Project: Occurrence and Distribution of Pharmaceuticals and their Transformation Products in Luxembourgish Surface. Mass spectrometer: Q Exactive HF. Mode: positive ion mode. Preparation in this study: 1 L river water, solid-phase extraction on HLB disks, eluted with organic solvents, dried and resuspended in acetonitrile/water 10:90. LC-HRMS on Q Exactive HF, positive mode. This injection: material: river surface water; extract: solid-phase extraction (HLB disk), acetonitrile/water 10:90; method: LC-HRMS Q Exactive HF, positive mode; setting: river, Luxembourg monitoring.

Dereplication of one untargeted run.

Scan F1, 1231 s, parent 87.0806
53.0388,4; 55.0545,100 "C4H7+"; 59.0494,4; 69.0700,10 "C5H9+"; 87.0806,47 "C5H11O+ (precursor)"
Call: C5H11O+; most likely C5H10O as [M+H]+. No structure assigned. Class: Organooxygen compounds.
Ranked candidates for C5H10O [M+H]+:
  Pentanal, CCCCC=O 0.06
  2-Pentanone, CCCC(C)=O 0.05
  Isovaleraldehyde, CC(C)CC=O 0.05
  not listed 0.84

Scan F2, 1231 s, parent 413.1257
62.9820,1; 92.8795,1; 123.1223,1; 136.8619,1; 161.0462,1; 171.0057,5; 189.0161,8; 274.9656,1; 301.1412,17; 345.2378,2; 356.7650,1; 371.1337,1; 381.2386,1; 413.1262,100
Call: Unknown.

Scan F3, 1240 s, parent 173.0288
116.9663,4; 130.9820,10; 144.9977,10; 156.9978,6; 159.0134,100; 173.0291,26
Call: Unknown.

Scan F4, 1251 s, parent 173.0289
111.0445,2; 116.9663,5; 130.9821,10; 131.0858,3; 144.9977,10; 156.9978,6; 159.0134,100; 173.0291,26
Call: Not annotated.

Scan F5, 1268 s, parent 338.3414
57.0701,63 "C4H9+"; 69.0700,72 "C5H9+"; 71.0857,50 "C5H11+"; 81.0700,57 "C6H9+"; 83.0856,100 "C6H11+"; 95.0857,63 "C7H11+"; 97.1014,97 "C7H13+"; 109.1014,41 "C8H13+"; 111.1170,63 "C8H15+"; 114.0915,41 "C6H12NO+"; 135.1170,49 "C10H15+"; 149.1327,39 "C11H17+"; 303.3045,41 "C22H39+"; 338.3420,66 "C22H44NO+ (precursor)"
Call: C22H43NO, seen as [M+H]+: FA 22:1 amide. (fatty acid amide)

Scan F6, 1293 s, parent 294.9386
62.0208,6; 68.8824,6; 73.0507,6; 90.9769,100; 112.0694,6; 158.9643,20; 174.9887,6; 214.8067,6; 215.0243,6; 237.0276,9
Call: No confident match or formula.

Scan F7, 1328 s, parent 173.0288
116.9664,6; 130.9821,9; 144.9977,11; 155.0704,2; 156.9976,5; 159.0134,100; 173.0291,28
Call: Unassigned.

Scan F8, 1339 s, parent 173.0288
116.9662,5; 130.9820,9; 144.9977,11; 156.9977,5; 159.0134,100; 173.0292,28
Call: Unknown.

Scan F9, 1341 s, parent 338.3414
57.0702,61 "C4H9+"; 69.0701,75 "C5H9+"; 71.0857,62 "C5H11+"; 81.0700,52 "C6H9+"; 83.0857,100 "C6H11+"; 95.0857,56 "C7H11+"; 97.1014,98 "C7H13+"; 109.1014,43 "C8H13+"; 111.1170,60 "C8H15+"; 114.0915,38 "C6H12NO+"; 135.1170,49 "C10H15+"; 149.1327,38 "C11H17+"; 303.3049,47 "C22H39+"; 338.3417,74 "C22H44NO+ (precursor)"
Call: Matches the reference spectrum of FA 22:1 amide: C22H43NO, ion [M+H]+. Belongs to fatty acid amide.

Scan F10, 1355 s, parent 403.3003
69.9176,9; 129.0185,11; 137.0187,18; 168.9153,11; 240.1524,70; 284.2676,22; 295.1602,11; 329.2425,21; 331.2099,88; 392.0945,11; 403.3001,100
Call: No confident match or formula.

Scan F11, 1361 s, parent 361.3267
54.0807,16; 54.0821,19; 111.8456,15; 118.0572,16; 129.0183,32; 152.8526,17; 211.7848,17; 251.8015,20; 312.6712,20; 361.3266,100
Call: Unknown.

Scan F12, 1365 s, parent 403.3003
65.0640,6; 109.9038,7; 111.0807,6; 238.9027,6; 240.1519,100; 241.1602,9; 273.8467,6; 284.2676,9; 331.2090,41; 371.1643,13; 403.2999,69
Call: Unknown.

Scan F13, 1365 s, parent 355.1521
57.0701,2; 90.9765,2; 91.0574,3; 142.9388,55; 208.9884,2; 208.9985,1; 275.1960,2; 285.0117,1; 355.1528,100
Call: Not annotated.

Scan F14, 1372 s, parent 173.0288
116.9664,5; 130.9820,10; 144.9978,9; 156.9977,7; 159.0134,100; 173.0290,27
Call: Unknown.

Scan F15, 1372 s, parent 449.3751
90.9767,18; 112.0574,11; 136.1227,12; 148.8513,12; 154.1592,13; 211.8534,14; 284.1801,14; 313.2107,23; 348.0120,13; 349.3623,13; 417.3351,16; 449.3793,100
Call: No annotation.

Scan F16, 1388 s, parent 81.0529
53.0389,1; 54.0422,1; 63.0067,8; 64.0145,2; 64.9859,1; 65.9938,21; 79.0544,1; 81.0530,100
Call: No confident match or formula.

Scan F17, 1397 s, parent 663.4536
57.0701,4; 383.1407,5 "C22H24O4P+"; 439.2035,34 "C26H32O4P+"; 495.2663,100 "C30H40O4P+"; 551.3290,21 "C34H48O4P+"
Call: Level 2: Tris(2,4-di-tert-butylphenyl)phosphate | C42H63O4P | [M+H]+ | c1(C(C)(C)C)ccc(OP(=O)(Oc2ccc(C(C)(C)C)cc2C(C)(C)C)Oc2ccc(C(C)(C)C)cc2C(C)(C)C)c(C(C)(C)C)c1. Class: Organic acids and derivatives / Organic phosphoric acids and derivatives.

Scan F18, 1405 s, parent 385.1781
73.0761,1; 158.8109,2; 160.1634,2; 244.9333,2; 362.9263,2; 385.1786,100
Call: Not annotated.

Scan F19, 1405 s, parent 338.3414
57.0702,63 "C4H9+"; 69.0701,72 "C5H9+"; 71.0857,46 "C5H11+"; 81.0700,50 "C6H9+"; 83.0857,100 "C6H11+"; 95.0857,56 "C7H11+"; 97.1014,89 "C7H13+"; 109.1014,44 "C8H13+"; 111.1170,50 "C8H15+"; 114.0915,38 "C6H12NO+"; 135.1170,42 "C10H15+"; 149.1327,37 "C11H17+"; 303.3047,39 "C22H39+"; 338.3419,67 "C22H44NO+ (precursor)"
Call: Ion formula C22H44NO+; adduct and structure open. Class: Fatty Acyls. Possibly formed in the source.

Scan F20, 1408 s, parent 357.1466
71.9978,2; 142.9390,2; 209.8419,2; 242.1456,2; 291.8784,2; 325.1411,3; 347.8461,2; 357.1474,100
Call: No confident match or formula.

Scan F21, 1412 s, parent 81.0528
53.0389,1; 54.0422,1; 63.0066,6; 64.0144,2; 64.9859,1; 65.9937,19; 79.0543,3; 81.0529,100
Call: Unknown.

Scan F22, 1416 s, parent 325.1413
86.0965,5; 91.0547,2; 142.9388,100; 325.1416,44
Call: Unassigned.

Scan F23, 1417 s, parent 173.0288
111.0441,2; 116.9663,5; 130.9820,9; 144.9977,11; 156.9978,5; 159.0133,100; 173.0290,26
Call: Unknown.

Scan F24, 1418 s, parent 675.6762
57.0701,48 "C4H9+"; 69.0700,56 "C5H9+"; 71.0856,41 "C5H11+"; 81.0700,49 "C6H9+"; 83.0856,86 "C6H11+"; 95.0857,60 "C7H11+"; 97.1013,99 "C7H13+"; 109.1013,46 "C8H13+"; 111.1170,58 "C8H15+"; 135.1169,48 "C10H15+"; 149.1327,40 "C11H17+"; 303.3046,67 "C22H39+"; 321.3152,58 "C22H41O+"; 338.3417,100 "C22H44NO+"
Call: Ion formula C44H87N2O2+; adduct and structure open. Class: Fatty Acyls.

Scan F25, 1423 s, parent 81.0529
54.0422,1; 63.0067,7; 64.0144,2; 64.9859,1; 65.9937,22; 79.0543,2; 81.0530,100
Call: No annotation.

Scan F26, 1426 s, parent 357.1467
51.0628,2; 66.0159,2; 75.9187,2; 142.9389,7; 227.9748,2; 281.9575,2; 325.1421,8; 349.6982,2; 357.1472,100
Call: Not annotated.

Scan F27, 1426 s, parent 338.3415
57.0701,57 "C4H9+"; 69.0700,66 "C5H9+"; 71.0856,47 "C5H11+"; 81.0700,50 "C6H9+"; 83.0856,100 "C6H11+"; 95.0857,52 "C7H11+"; 97.1013,93 "C7H13+"; 109.1013,39 "C8H13+"; 111.1169,51 "C8H15+"; 114.0915,37 "C6H12NO+"; 121.1013,37 "C9H13+"; 135.1169,49 "C10H15+"; 149.1326,37 "C11H17+"; 338.3417,60 "C22H44NO+ (precursor)"
Call: Ion formula C22H44NO+; adduct and structure open. Class: Fatty Acyls. Possibly formed in the source.

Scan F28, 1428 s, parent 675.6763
57.0701,51 "C4H9+"; 69.0700,52 "C5H9+"; 71.0857,34 "C5H11+"; 81.0700,48 "C6H9+"; 83.0856,79 "C6H11+"; 95.0857,49 "C7H11+"; 97.1014,71 "C7H13+"; 109.1013,37 "C8H13+"; 111.1170,52 "C8H15+"; 135.1168,45 "C10H15+"; 149.1326,34 "C11H17+"; 303.3051,54 "C22H39+"; 321.3156,58 "C22H41O+"; 338.3418,100 "C22H44NO+"
Call: Ion formula C44H87N2O2+; adduct and structure open. Class: Fatty Acyls.

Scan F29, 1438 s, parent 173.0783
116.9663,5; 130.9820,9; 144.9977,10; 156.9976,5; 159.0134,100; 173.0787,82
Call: Not annotated.

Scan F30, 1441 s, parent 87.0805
53.0389,4; 55.0545,100 "C4H7+"; 59.0495,4; 69.0701,8 "C5H9+"; 87.0806,49 "C5H11O+ (precursor)"
Call: C5H11O+; most likely C5H10O as [M+H]+. No structure assigned. Class: Organooxygen compounds.
Ranked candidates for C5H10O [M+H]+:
  Pentanal, CCCCC=O 0.06
  2-Pentanone, CCCC(C)=O 0.05
  Isovaleraldehyde, CC(C)CC=O 0.05
  not listed 0.84

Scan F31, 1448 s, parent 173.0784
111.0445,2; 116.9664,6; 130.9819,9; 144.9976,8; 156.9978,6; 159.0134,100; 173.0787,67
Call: No confident match or formula.

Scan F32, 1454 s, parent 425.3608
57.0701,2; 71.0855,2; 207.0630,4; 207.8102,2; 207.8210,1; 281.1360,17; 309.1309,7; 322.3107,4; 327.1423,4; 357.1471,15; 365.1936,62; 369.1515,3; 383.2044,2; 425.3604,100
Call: Not annotated.

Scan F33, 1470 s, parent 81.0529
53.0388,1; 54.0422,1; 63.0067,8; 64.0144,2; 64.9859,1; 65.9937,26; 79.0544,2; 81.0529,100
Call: No confident match or formula.
